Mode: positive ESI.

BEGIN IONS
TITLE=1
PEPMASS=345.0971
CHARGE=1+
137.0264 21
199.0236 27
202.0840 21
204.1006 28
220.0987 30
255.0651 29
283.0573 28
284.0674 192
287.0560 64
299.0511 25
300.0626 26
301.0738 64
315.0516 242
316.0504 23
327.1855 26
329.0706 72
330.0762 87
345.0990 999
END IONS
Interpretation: The ion is C18H17O7+. Class: Flavonoids. Retention 225 s.
Peak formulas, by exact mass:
  199.0236: C8H7O6+
  255.0651: C15H11O4+ loss of C3H6O3
  284.0674: C16H12O5+•
  287.0560: C15H11O6+ loss of C3H6O
  300.0626: C16H12O6+•
  315.0516: C16H11O7+ loss of C2H6
  345.0990: precursor
Chance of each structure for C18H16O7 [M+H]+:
  Cirsilineol, COc1cc(-c2cc(=O)c3c(O)c(OC)c(OC)cc3o2)ccc1O 0.10
  Eupatorin, COc1ccc(-c2cc(=O)c3c(O)c(OC)c(OC)cc3o2)cc1O 0.04
  none of these 0.86

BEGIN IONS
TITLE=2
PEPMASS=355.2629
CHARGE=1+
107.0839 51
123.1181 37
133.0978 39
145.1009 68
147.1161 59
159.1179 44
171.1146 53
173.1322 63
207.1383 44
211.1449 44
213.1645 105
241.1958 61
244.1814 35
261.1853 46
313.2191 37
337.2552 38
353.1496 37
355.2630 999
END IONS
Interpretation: The ion is C24H35O2+. Possibly formed in the source. Retention 244 s.
Peak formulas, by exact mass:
  145.1009: C11H13+
  147.1161: C11H15+
  159.1179: C12H15+
  173.1322: C13H17+
  207.1383: C13H19O2+
  213.1645: C16H21+
  241.1958: C18H25+
  244.1814: C17H24O+•
  261.1853: C17H25O2+ loss of C7H10
  355.2630: precursor

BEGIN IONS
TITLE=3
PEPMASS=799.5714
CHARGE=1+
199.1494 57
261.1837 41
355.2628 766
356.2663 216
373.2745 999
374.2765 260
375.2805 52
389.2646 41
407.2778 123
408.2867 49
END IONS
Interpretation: The ion is C48H79O9+. This ion alone may not settle the call. Retention 246 s.
Peak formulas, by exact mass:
  355.2628: C24H35O2+
  373.2745: C24H37O3+
  407.2778: C24H39O5+

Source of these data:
Species: Homo sapiens
Acquired on: maXis
Study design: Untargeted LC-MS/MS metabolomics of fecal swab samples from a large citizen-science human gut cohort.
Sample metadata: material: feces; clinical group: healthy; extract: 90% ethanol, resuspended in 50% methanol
Data set: AmericanGut3K dataset
Tags: Fecal
